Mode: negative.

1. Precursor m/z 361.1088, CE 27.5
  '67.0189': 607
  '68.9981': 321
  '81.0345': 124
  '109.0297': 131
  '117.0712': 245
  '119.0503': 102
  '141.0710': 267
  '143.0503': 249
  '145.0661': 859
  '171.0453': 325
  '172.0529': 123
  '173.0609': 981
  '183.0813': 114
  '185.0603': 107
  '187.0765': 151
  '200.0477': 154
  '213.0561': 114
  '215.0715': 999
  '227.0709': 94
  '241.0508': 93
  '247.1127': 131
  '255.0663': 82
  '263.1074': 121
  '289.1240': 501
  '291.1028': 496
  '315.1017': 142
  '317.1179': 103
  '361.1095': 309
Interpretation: Assigned ions: 215.0715 C13H11O3-, 173.0609 C11H9O2-. Ion formula C22H17O5-; adduct and structure open. Confidence 1.00.

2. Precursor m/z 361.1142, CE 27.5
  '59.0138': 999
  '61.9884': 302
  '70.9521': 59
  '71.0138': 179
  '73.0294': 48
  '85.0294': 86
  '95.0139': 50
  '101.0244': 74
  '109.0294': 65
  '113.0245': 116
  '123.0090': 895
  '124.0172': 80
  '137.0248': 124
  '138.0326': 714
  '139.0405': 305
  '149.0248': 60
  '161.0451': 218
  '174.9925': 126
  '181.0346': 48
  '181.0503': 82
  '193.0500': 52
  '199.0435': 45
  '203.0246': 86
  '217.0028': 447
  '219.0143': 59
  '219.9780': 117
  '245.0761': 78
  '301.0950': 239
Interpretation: Main product ions: 161.0451 C6H9O5-, 139.0405 C7H7O3-, 71.0138 C3H3O2-, 59.0138 C2H3O2-. Ion formula C15H21O10-; adduct and structure open. Class: Organooxygen compounds. Confidence 1.00.

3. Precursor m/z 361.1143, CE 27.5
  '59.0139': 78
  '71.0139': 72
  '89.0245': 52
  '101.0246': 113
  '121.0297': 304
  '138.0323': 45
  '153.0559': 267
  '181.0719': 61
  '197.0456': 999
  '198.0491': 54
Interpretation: Peaks explained: 197.0456 C9H9O5-, 121.0297 C7H5O2-. Ion formula C15H21O10-; adduct and structure open. Class: Benzene and substituted derivatives. Confidence 1.00.

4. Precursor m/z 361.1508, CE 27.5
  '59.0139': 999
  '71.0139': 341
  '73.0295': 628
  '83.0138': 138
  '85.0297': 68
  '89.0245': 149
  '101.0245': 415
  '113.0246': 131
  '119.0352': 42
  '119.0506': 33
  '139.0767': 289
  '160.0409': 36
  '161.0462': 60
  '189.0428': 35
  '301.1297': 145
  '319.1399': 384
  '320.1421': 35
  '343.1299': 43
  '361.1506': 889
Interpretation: Main product ions: 319.1399 C14H23O8-, 101.0245 C4H5O3-, 73.0295 C3H5O2-, 59.0139 C2H3O2-. Ion formula C16H25O9-; adduct and structure open. Confidence 1.00.

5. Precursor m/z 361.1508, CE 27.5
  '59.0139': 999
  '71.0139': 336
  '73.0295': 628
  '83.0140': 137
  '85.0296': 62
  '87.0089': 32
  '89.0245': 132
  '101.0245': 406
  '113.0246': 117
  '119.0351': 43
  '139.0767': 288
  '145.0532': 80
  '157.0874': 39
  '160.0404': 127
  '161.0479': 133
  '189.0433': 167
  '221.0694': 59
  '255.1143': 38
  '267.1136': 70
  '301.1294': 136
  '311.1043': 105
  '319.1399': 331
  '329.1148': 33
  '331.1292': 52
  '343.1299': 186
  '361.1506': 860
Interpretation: Main product ions: 101.0245 C4H5O3-, 73.0295 C3H5O2-, 59.0139 C2H3O2-. Ion formula C16H25O9-; adduct and structure open. Confidence 1.00.

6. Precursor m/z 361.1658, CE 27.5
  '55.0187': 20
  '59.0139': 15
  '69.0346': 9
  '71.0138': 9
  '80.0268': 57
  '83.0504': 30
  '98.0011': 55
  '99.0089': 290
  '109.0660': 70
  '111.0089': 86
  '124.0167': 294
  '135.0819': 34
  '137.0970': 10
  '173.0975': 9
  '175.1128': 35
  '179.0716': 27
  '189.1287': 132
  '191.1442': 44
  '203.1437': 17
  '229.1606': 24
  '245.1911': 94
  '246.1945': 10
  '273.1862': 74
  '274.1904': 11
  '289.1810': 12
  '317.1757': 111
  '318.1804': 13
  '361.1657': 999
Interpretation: Fragments: 317.1757 C19H25O4-, 273.1862 C18H25O2-, 245.1911 C17H25O-, 189.1287 C13H17O-, 111.0089 C5H3O3-, 99.0089 C4H3O3-. Ion formula C20H25O6-; adduct and structure open. Confidence 1.00.

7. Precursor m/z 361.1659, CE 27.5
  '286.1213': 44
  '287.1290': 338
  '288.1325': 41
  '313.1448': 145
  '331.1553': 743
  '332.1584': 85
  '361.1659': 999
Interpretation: Ion formula C20H25O6-; adduct and structure open. Confidence 1.00.

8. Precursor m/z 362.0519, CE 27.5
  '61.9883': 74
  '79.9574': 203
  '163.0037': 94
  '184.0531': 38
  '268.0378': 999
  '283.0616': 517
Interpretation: Best formula C16H13NO9 as [M-H]-; not identified further.

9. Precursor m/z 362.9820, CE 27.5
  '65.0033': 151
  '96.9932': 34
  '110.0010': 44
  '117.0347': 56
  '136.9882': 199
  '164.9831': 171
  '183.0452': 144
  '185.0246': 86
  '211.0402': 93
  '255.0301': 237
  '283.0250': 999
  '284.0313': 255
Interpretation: Fragments: 211.0402 C13H7O3-, 183.0452 C12H7O2-, 65.0033 C4HO-. C15H7O9S-; most likely C15H8O9S as [M-H]-. No structure assigned. Confidence 0.98.

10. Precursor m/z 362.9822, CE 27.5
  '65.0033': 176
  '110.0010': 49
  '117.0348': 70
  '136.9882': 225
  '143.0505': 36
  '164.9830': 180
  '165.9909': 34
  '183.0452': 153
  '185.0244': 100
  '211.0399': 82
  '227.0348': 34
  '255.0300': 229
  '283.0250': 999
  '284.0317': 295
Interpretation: Fragments: 183.0452 C12H7O2-, 65.0033 C4HO-. C15H7O9S-; most likely C15H8O9S as [M-H]-. No structure assigned. Confidence 0.98.

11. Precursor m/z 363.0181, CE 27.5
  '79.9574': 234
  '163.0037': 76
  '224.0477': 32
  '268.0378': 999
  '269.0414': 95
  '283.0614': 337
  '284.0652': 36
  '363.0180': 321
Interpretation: C16H11O8S-; most likely C16H12O8S as [M-H]-. No structure assigned. Confidence 0.96.

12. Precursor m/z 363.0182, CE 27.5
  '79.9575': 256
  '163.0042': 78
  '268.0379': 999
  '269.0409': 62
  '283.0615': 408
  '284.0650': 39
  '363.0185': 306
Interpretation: C16H11O8S-; most likely C16H12O8S as [M-H]-. No structure assigned. Confidence 0.96.

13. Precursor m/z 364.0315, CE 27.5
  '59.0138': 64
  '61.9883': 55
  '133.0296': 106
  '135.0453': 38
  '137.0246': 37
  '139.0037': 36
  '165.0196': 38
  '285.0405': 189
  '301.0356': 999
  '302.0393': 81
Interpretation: Fragment formulas: 133.0296 C8H5O2-, 59.0138 C2H3O2-. Level 4: C15H11NO10 | [M-H]-.

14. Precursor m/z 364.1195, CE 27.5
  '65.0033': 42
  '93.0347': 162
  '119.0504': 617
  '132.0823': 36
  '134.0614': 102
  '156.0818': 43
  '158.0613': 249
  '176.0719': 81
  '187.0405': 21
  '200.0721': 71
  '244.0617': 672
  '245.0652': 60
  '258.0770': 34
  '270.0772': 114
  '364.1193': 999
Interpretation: Ion formula probably C21H18NO5-. Confidence 0.84.

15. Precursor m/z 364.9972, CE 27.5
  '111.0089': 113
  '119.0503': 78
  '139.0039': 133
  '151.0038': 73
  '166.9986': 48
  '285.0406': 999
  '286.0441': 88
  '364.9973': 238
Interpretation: Fragment formulas: 285.0406 C15H9O6-, 111.0089 C5H3O3-. C15H9O9S-; most likely C15H10O9S as [M-H]-. No structure assigned. Confidence 0.99.

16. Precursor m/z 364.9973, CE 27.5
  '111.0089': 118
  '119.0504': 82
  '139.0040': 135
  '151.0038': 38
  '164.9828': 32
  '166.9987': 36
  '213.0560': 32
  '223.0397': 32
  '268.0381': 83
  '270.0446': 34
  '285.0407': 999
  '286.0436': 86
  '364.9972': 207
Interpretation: Peaks explained: 285.0407 C15H9O6-, 111.0089 C5H3O3-. C15H9O9S-; most likely C15H10O9S as [M-H]-. No structure assigned. Confidence 0.98.

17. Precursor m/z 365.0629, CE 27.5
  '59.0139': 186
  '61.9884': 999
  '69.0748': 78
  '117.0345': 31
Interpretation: Level 4: C15H13N2O9-.

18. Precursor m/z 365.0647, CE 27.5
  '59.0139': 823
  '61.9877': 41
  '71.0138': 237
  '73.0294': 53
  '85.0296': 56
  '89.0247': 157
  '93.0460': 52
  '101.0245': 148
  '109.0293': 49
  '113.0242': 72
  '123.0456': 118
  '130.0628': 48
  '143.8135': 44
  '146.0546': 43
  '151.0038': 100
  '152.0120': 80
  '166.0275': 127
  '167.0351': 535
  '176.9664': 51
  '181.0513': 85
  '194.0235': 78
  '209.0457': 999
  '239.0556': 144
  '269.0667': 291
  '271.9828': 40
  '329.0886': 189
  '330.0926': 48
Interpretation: Peaks explained: 209.0457 C10H9O5-, 167.0351 C8H7O4-, 59.0139 C2H3O2-. C14H18ClO9-; most likely C14H18O9 as [M+Cl]-. No structure assigned. Confidence 0.95.
Possible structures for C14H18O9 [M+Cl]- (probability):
COc1cc(C(=O)OCC2OC(O)C(O)C(O)C2O)ccc1O, p=0.10
something else, p=0.90

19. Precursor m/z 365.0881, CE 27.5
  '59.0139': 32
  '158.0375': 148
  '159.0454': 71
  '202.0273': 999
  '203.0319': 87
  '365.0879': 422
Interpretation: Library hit: 1-hydroxy-4-[(2S,3R,4S,5S,6R)-3,4,5-trihydroxy-6-(hydroxymethyl)oxan-2-yl]oxynaphthalene-2-carboxylic acid; C17H18O9; [M-H]-; O=C(O)c1cc(OC2OC(CO)C(O)C(O)C2O)c2ccccc2c1O. A positional isomer or stereoisomer could give the same spectrum. Compound class: Organic oxygen compounds > Organooxygen compounds.

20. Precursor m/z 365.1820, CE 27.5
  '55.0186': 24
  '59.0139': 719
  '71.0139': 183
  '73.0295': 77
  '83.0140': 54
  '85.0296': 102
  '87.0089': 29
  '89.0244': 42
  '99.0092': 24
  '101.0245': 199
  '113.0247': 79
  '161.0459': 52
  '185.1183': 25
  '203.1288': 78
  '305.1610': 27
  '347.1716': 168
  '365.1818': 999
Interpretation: Fragment formulas: 347.1716 C16H27O8-, 101.0245 C4H5O3-, 71.0139 C3H3O2-, 59.0139 C2H3O2-. C16H29O9-; most likely C16H30O9 as [M-H]-. No structure assigned. Class: Fatty Acyls. Confidence 0.96.

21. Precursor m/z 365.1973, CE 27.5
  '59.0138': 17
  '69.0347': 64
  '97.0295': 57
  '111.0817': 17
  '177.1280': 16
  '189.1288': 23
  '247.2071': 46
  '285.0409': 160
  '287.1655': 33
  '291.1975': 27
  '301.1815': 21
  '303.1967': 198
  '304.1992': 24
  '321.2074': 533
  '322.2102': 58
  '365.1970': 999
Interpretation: Fragments: 321.2074 C19H29O4-, 303.1967 C19H27O3-. C20H29O6-; most likely C20H30O6 as [M-H]-. No structure assigned. Confidence 0.99.

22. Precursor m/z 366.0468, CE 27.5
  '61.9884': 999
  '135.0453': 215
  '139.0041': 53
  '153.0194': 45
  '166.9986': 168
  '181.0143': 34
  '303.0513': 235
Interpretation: Main product ions: 153.0194 C7H5O4-, 135.0453 C8H7O2-. Formula only (level 4): ion C15H12NO10-; adduct uncertain.

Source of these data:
Source given for the study: Scutellaria barbata
Acquired on: Q Exactive
Title: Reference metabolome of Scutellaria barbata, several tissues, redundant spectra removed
